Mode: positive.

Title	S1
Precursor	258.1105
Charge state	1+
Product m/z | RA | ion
84.0445 | 31 | 
84.0809 | 53 | C5H10N+ loss of C3H11O6P
86.0964 | 88 | C5H12N+ loss of C3H9O6P
100.0759 | 34 | 
104.1069 | 1000 | C5H14NO+ loss of C3H7O5P
112.0508 | 32 | 
116.0706 | 36 | 
124.9998 | 101 | C2H6O4P+ loss of C6H15NO2
128.0706 | 46 | C6H10NO2+ loss of C2H11O4P
155.1177 | 43 | 
174.9726 | 55 | 
184.0722 | 81 | 
214.1349 | 44 | 
217.0683 | 65 | 
240.1044 | 38 | 
258.1134 | 488 | 
//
Ion formula C8H21NO6P+; adduct and structure open. Observed at 0.7 min.

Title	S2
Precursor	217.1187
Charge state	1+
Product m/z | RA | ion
84.0445 | 93 | C4H6NO+ loss of C5H11NO3
84.0809 | 154 | C5H10N+ loss of C4H7NO4
86.0960 | 40 | 
87.0436 | 32 | 
95.0491 | 49 | C6H7O+ loss of C3H10N2O3
98.0595 | 42 | C5H8NO+ loss of C4H9NO3
100.0752 | 39 | 
114.0551 | 58 | C5H8NO2+ loss of C4H9NO2
114.0914 | 54 | C6H12NO+ loss of C3H5NO3
116.0706 | 1000 | C5H10NO2+ loss of C4H7NO2
125.0590 | 57 | C7H9O2+ loss of C2H8N2O2
128.9500 | 38 | 
130.0499 | 70 | C5H8NO3+ loss of C4H9NO
130.0855 | 32 | 
139.0744 | 37 | 
139.0857 | 40 | 
146.9616 | 47 | 
153.1010 | 38 | 
154.0861 | 125 | C8H12NO2+ loss of CH5NO2
157.0848 | 36 | 
157.0973 | 49 | C7H13N2O2+ loss of C2H4O2
158.0803 | 35 | 
167.0804 | 36 | 
171.1140 | 60 | 
175.1080 | 34 | 
185.0923 | 46 | C8H13N2O3+ loss of CH4O
199.1078 | 169 | C9H15N2O3+ loss of H2O
217.1172 | 540 | precursor
//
C9H17N2O4+; most likely C9H16N2O4 as [M+H]+. No structure assigned. Likely class: Carboxylic acids and derivatives. Observed at 0.9 min.

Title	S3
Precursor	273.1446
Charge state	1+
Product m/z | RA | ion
83.0494 | 13 | C5H7O+ loss of C7H14N2O4
84.0446 | 15 | C4H6NO+ loss of C8H15NO4
84.0810 | 21 | C5H10N+ loss of C7H11NO5
86.0600 | 13 | C4H8NO+ loss of C8H13NO4
86.0962 | 30 | C5H12N+ loss of C7H9NO5
97.0285 | 17 | C5H5O2+ loss of C7H16N2O3
110.0602 | 16 | C6H8NO+ loss of C6H13NO4
112.0758 | 13 | C6H10NO+ loss of C6H11NO4
128.0709 | 21 | C6H10NO2+ loss of C6H11NO3
138.0915 | 15 | C8H12NO+ loss of C4H9NO4
141.0661 | 16 | C6H9N2O2+ loss of C6H12O3
148.0662 | 14 | 
152.0708 | 26 | C8H10NO2+ loss of C4H11NO3
166.0863 | 128 | C9H12NO2+ loss of C3H9NO3
194.0810 | 37 | C10H12NO3+ loss of C2H9NO2
199.1076 | 53 | C9H15N2O3+ loss of C3H6O2
209.0924 | 13 | C10H13N2O3+ loss of C2H8O2
211.1081 | 13 | C10H15N2O3+ loss of C2H6O2
212.0919 | 45 | C10H14NO4+ loss of C2H7NO
227.1020 | 25 | C10H15N2O4+ loss of C2H6O
227.1406 | 17 | 
229.0985 | 19 | 
237.1246 | 17 | 
244.9819 | 15 | 
255.0975 | 14 | 
255.1349 | 82 | 
258.1211 | 122 | C11H18N2O5+•
273.1459 | 1000 | precursor
//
Ion formula C12H21N2O5+; adduct and structure open. Observed at 0.9 min.

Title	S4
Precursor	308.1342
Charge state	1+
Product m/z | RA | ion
83.0492 | 35 | 
84.0446 | 56 | C4H6NO+
96.0444 | 38 | 
98.0599 | 65 | C5H8NO+
99.0441 | 48 | C5H7O2+
111.0441 | 33 | 
126.0548 | 170 | C6H8NO2+ loss of C6H14O6
129.0544 | 30 | 
138.0550 | 1000 | C7H8NO2+ loss of C5H14O6
144.0655 | 228 | C6H10NO3+ loss of C6H12O5
146.0603 | 56 | C9H8NO+ loss of C3H14O7
158.0598 | 40 | 
168.0655 | 257 | C8H10NO3+ loss of C4H12O5
175.0865 | 46 | 
186.0762 | 243 | C8H12NO4+ loss of C4H10O4
219.0770 | 45 | 
262.1102 | 45 | 
276.1072 | 102 | C11H18NO7+ loss of CH4O
290.1117 | 88 | 
290.1494 | 32 | 
291.0992 | 59 | 
291.1347 | 31 | 
//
C12H22NO8+; most likely C12H21NO8 as [M+H]+. No structure assigned. Likely class: Organooxygen compounds. Observed at 1.0 min.
Structure candidates for C12H21NO8 [M+H]+, most likely first: COC1OC(CO)C(O)C(OC(C)C(=O)O)C1NC(C)=O, p=0.47; something else, p=0.53

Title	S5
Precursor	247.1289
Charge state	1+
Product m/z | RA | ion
84.0445 | 102 | C4H6NO+ loss of C6H13NO4
86.0965 | 1000 | C5H12N+ loss of C5H7NO5
118.0862 | 83 | C5H12NO2+ loss of C5H7NO3
126.0552 | 32 | 
183.1127 | 195 | C9H15N2O2+ loss of CH2O2 + H2O
229.0638 | 35 | 
229.1183 | 121 | C10H17N2O4+ loss of H2O
//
C10H19N2O5+; most likely C10H18N2O5 as [M+H]+. No structure assigned. Likely class: Carboxylic acids and derivatives. Observed at 1.0 min.
Structure candidates for C10H18N2O5 [M+H]+, most likely first: Ile-Asp, CCC(C)C(N)C(=O)NC(CC(=O)O)C(=O)O, p=0.14; Leu-Asp, CC(C)CC(N)C(=O)NC(CC(=O)O)C(=O)O, p=0.12; Asp-Ile, CCC(C)C(NC(=O)C(N)CC(=O)O)C(=O)O, p=0.03; something else, p=0.71

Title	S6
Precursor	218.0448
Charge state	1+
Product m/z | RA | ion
84.0444 | 64 | 
85.0285 | 191 | 
86.0964 | 39 | 
98.0601 | 36 | 
110.0600 | 30 | 
112.0757 | 35 | 
113.0596 | 31 | 
121.0646 | 32 | 
122.0599 | 40 | 
126.0548 | 104 | 
130.0500 | 36 | 
130.0651 | 105 | C9H8N+ loss of C2O4
138.0549 | 145 | 
140.0704 | 149 | 
146.0598 | 150 | C9H8NO+ loss of C2O3
154.0496 | 46 | 
154.0864 | 35 | 
158.0811 | 51 | 
159.0656 | 40 | 
168.0656 | 78 | 
173.1284 | 93 | 
174.0549 | 1000 | C10H8NO2+ loss of CO2
182.0809 | 36 | 
218.0452 | 989 | precursor
//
C11H8NO4+; most likely C11H7NO4 as [M+H]+. No structure assigned. Observed at 1.1 min.

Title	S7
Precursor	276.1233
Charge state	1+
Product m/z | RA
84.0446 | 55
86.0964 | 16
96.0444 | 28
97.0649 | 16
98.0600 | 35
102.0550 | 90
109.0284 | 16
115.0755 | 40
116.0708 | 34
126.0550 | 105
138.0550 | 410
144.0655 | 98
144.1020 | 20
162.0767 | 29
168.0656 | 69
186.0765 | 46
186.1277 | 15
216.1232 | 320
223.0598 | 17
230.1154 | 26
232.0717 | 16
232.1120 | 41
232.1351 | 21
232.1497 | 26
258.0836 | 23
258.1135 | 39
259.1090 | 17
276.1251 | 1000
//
No confident match or formula. Observed at 1.2 min.

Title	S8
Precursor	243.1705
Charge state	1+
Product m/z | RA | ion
84.0807 | 24 | C5H10N+ loss of C7H13NO3
95.0490 | 23 | C6H7O+ loss of C6H16N2O2
97.0648 | 22 | C6H9O+ loss of C6H14N2O2
98.0601 | 31 | C5H8NO+ loss of C7H15NO2
99.0440 | 36 | C5H7O2+ loss of C7H16N2O
107.0489 | 24 | C7H7O+ loss of C5H16N2O2
109.0645 | 17 | C7H9O+ loss of C5H14N2O2
121.0644 | 16 | C8H9O+ loss of C4H14N2O2
125.0594 | 17 | C7H9O2+ loss of C5H14N2O
127.0501 | 57 | C5H7N2O2+ loss of C7H16O
130.0076 | 21 | 
133.0644 | 15 | C9H9O+ loss of C3H14N2O2
137.0590 | 19 | 
140.1069 | 75 | C8H14NO+ loss of C4H9NO2
143.0336 | 16 | 
148.0185 | 30 | 
151.0751 | 18 | C9H11O2+ loss of C3H12N2O
154.0856 | 15 | C8H12NO2+ loss of C4H11NO
171.1127 | 148 | C8H15N2O2+ loss of C4H8O
179.0697 | 15 | 
180.0634 | 38 | 
197.0657 | 15 | 
197.1279 | 32 | C10H17N2O2+ loss of C2H6O
199.1226 | 16 | 
225.0728 | 28 | 
225.1263 | 32 | 
225.1595 | 51 | C12H21N2O2+ loss of H2O
243.1702 | 1000 | precursor
//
Ion formula C12H23N2O3+; adduct and structure open. Observed at 1.3 min.

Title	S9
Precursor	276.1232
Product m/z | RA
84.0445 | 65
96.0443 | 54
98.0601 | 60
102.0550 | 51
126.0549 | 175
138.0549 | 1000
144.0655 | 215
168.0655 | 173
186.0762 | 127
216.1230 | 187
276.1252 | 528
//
Unassigned. Observed at 1.3 min.

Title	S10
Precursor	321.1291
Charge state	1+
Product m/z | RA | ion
86.0602 | 112 | C4H8NO+
88.0394 | 94 | C3H6NO2+
98.0600 | 31 | 
100.0760 | 51 | C5H10NO+
102.0549 | 221 | C4H8NO2+
114.0550 | 113 | C5H8NO2+
126.0550 | 73 | C6H8NO2+ loss of C6H13NO6
128.0705 | 184 | C6H10NO2+ loss of C6H11NO6
132.0654 | 168 | C5H10NO3+ loss of C7H11NO5
138.0549 | 494 | C7H8NO2+ loss of C5H13NO6
144.0655 | 94 | C6H10NO3+ loss of C6H11NO5
146.0811 | 310 | C6H12NO3+ loss of C6H9NO5
160.0604 | 267 | C6H10NO4+ loss of C6H11NO4
168.0654 | 190 | C8H10NO3+ loss of C4H11NO5
174.0761 | 1000 | C7H12NO4+ loss of C5H9NO4
186.0759 | 210 | C8H12NO4+ loss of C4H9NO4
188.0917 | 299 | C8H14NO4+ loss of C4H7NO4
276.1076 | 238 | C11H18NO7+ loss of CH3NO
277.1183 | 32 | 
277.1553 | 45 | 
303.0988 | 108 | 
303.1356 | 104 | 
304.1225 | 40 | 
//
C12H21N2O8+; most likely C12H20N2O8 as [M+H]+. No structure assigned. Likely class: Carboxylic acids and derivatives. Observed at 1.5 min.

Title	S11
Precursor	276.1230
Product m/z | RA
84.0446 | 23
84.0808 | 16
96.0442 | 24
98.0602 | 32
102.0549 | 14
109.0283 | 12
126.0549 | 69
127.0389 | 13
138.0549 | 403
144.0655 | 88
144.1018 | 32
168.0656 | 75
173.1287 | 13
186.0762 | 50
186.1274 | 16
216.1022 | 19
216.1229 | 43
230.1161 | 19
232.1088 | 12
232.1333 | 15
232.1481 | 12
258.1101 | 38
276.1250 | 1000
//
No annotation. Observed at 1.6 min.

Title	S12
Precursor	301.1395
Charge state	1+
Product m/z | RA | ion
84.0809 | 61 | C5H10N+
85.0286 | 105 | C4H5O2+
86.0600 | 44 | C4H8NO+
86.0964 | 97 | C5H12N+
93.0697 | 44 | C7H9+
99.0442 | 45 | C5H7O2+
107.0857 | 47 | C8H11+ loss of C5H10N2O6
114.0551 | 48 | C5H8NO2+ loss of C8H13NO4
115.0866 | 703 | C5H11N2O+ loss of C8H10O5
116.0706 | 316 | C5H10NO2+ loss of C8H11NO4
133.0971 | 245 | 
138.0544 | 45 | C7H8NO2+ loss of C6H13NO4
154.0863 | 1000 | C8H12NO2+ loss of C5H9NO4
168.0658 | 61 | C8H10NO3+ loss of C5H11NO3
171.1134 | 58 | C8H15N2O2+ loss of C5H6O4
176.1069 | 64 | C11H14NO+ loss of C2H7NO5
194.1175 | 73 | C11H16NO2+ loss of C2H5NO4
199.1078 | 207 | C9H15N2O3+ loss of C4H6O3
217.1185 | 769 | C9H17N2O4+ loss of C4H4O2
222.1122 | 93 | C12H16NO3+ loss of CH5NO3
228.1349 | 50 | 
240.1232 | 194 | C12H18NO4+ loss of CH3NO2
257.1022 | 67 | C12H17O6+ loss of CH4N2
257.1299 | 107 | 
257.1660 | 48 | 
283.0751 | 62 | 
283.1364 | 54 | 
283.1654 | 156 | 
//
C13H21N2O6+; most likely C13H20N2O6 as [M+H]+. No structure assigned. Observed at 1.6 min.

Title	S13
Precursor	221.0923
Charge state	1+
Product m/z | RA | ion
81.0336 | 33 | 
125.0233 | 49 | C6H5O3+ loss of C5H8N2
130.0650 | 149 | C9H8N+ loss of C2H5NO3
132.0443 | 76 | C8H6NO+ loss of C3H7NO2
157.0764 | 81 | C10H9N2+ loss of CH2O2 + H2O
158.0600 | 330 | C10H8NO+ loss of CH5NO2
161.0958 | 58 | 
165.0548 | 43 | C9H9O3+ loss of C2H4N2
175.0866 | 1000 | C10H11N2O+ loss of CH2O2
175.1115 | 38 | 
179.1060 | 43 | 
193.0623 | 35 | 
193.0977 | 37 | 
203.0464 | 33 | 
203.0821 | 118 | C11H11N2O2+ loss of H2O
204.0652 | 54 | C11H10NO3+ loss of NH3
221.0921 | 696 | precursor
//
Ion formula C11H13N2O3+; adduct and structure open. Observed at 1.8 min.

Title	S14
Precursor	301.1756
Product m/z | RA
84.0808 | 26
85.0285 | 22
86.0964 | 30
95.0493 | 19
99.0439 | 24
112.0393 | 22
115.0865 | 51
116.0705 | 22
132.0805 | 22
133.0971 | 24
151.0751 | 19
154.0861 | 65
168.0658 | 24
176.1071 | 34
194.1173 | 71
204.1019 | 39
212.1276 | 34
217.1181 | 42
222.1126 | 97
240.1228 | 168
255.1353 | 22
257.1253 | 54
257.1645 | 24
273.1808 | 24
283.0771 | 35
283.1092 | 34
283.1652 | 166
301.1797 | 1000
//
Unknown. Observed at 1.8 min.

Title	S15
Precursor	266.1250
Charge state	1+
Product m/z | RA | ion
84.0810 | 16 | 
110.0599 | 15 | 
136.0618 | 15 | 
136.0757 | 16 | 
150.0776 | 92 | C6H8N5+ loss of C5H8O3
162.0910 | 20 | 
166.0862 | 19 | C9H12NO2+ loss of C2H4N4O
188.0564 | 17 | C8H6N5O+ loss of C3H10O2
193.0966 | 20 | C10H13N2O2+ loss of CH3N3O
194.0496 | 55 | 
202.0866 | 16 | 
205.0957 | 202 | C9H11N5O+•
206.1030 | 120 | C9H12N5O+ loss of C2H4O2
207.0752 | 141 | C8H9N5O2+•
220.0980 | 22 | 
220.1189 | 94 | C10H14N5O+ loss of CH2O2
221.0911 | 81 | 
221.1284 | 15 | 
222.0984 | 316 | C9H12N5O2+ loss of C2H4O
222.1601 | 21 | 
230.1024 | 32 | 
248.0184 | 31 | 
248.0581 | 27 | 
248.0922 | 56 | 
248.1135 | 423 | C11H14N5O2+ loss of H2O
249.0880 | 16 | 
249.1233 | 38 | 
266.1251 | 1000 | precursor
//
C11H16N5O3+; most likely C11H15N5O3 as [M+H]+. No structure assigned. Observed at 1.9 min.
Structure candidates for C11H15N5O3 [M+H]+, most likely first: CC(O)C(O)c1cnc2[nH]c(N(C)C)nc(=O)c2n1 (in silico), p=0.16; something else, p=0.84

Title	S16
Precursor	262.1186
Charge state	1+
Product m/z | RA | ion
97.0759 | 72 | C5H9N2+ loss of C8H7NO3
109.0648 | 65 | C7H9O+ loss of C6H7N3O2
111.0438 | 89 | C6H7O2+ loss of C7H9N3O
136.0616 | 94 | 
145.0757 | 167 | C9H9N2+ loss of C4H7NO3
146.0837 | 121 | C9H10N2+•
151.0751 | 82 | C9H11O2+ loss of C4H5N3O
152.0706 | 127 | C8H10NO2+ loss of C5H6N2O
160.1126 | 70 | C11H14N+ loss of C2H2N2O3
167.0343 | 84 | 
173.0708 | 998 | C10H9N2O+ loss of C3H7NO2
181.0854 | 87 | C10H13O3+ loss of C3H3N3
189.0653 | 297 | C10H9N2O2+ loss of C3H7NO
191.0818 | 196 | C10H11N2O2+ loss of C3H5NO
202.0863 | 72 | C12H12NO2+ loss of CH4N2O
203.0933 | 84 | 
209.0809 | 73 | 
215.9839 | 109 | 
216.1156 | 935 | 
216.1379 | 71 | 
217.0607 | 388 | C11H9N2O3+ loss of C2H7N
217.0969 | 92 | C12H13N2O2+ loss of CH3NO
218.1286 | 935 | C12H16N3O+ loss of CO2
227.0905 | 93 | 
244.0704 | 103 | 
244.1074 | 1000 | C13H14N3O2+ loss of H2O
244.1335 | 298 | 
245.0946 | 108 | 
//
C13H16N3O3+; most likely C13H15N3O3 as [M+H]+. No structure assigned. Observed at 2.0 min.

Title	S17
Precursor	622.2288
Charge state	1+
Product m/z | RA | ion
152.0704 | 30 | C8H10NO2+
153.0784 | 70 | 
162.0549 | 30 | C9H8NO2+
164.0706 | 92 | C9H10NO2+
173.0379 | 27 | 
175.0629 | 33 | 
176.0707 | 57 | 
178.0861 | 145 | C10H12NO2+
190.0862 | 219 | C11H12NO2+
191.0814 | 63 | 
192.0648 | 65 | C10H10NO3+
192.0895 | 27 | 
193.0735 | 22 | C6H14N2O3P+
201.0334 | 52 | 
207.1123 | 72 | C11H15N2O2+
212.0487 | 370 | 
217.0969 | 28 | 
240.0437 | 431 | 
243.0758 | 21 | 
244.0840 | 59 | C9H15N3O3P+
259.1083 | 38 | 
261.1115 | 57 | 
276.1341 | 336 | 
294.1433 | 23 | 
311.0808 | 22 | 
586.2083 | 205 | C30H32F3N3O4P+ loss of 2 H2O
604.2184 | 156 | C30H34F3N3O5P+ loss of H2O
622.2288 | 1000 | precursor
//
Level 4: C30H35F3N3O6P | [M+H]+. Observed at 2.0 min.

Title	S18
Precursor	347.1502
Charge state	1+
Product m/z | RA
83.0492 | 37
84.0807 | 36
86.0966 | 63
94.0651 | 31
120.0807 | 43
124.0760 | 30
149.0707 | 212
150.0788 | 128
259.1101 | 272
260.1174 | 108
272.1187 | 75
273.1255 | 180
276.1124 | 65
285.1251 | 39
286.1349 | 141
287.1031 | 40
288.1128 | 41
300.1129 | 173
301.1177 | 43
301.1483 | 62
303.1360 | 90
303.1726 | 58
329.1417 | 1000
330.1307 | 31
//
No confident match or formula. Observed at 2.2 min.

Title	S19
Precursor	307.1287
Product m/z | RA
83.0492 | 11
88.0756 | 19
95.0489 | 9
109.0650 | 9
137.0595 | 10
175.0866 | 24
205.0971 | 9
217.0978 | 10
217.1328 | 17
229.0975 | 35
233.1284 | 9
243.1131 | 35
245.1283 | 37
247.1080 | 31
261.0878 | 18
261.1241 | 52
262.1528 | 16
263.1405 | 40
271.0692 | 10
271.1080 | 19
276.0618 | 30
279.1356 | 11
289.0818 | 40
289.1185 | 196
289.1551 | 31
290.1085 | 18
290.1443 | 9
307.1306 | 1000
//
Not annotated. Observed at 2.2 min.

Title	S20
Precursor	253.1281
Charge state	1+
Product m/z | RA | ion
75.0442 | 45 | C3H7O2+ loss of C7H14O5
83.0492 | 51 | C5H7O+ loss of C5H14O6
85.0283 | 47 | C4H5O2+ loss of C6H16O5
85.0648 | 65 | C5H9O+ loss of C5H12O6
87.0441 | 420 | C4H7O2+ loss of C6H14O5
89.0597 | 1000 | C4H9O2+ loss of C6H12O5
101.0597 | 149 | C5H9O2+ loss of C5H12O5
103.0388 | 67 | C4H7O3+ loss of C6H14O4
107.0698 | 49 | C4H11O3+ loss of C6H10O4
113.0597 | 72 | C6H9O2+ loss of C4H12O5
115.0388 | 93 | C5H7O3+ loss of C5H14O4
117.0545 | 50 | C5H9O3+ loss of C5H12O4
119.0702 | 180 | C5H11O3+ loss of C5H10O4
131.0701 | 48 | C6H11O3+ loss of C4H10O4
133.0495 | 50 | C5H9O4+ loss of C5H12O3
143.0701 | 236 | C7H11O3+ loss of C3H10O4
145.0860 | 117 | C7H13O3+ loss of C3H8O4
147.0651 | 213 | C6H11O4+ loss of C4H10O3
165.0767 | 63 | 
193.0971 | 82 | 
207.0860 | 52 | C8H15O6+ loss of C2H6O
207.1127 | 129 | 
207.1495 | 45 | 
217.1004 | 41 | 
235.0234 | 58 | 
235.0714 | 49 | 
235.1098 | 142 | 
235.1446 | 79 | 
//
Ion formula C10H21O7+; adduct and structure open. Observed at 2.3 min.

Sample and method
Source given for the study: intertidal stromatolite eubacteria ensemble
Instrument: Q Exactive
Preparation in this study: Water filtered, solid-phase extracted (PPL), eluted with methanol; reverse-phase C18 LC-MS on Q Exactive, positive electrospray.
Site: S8
Setting: stromatolite barrage pool
Method: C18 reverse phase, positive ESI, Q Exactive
Material: pool water (dissolved organic matter)
Title: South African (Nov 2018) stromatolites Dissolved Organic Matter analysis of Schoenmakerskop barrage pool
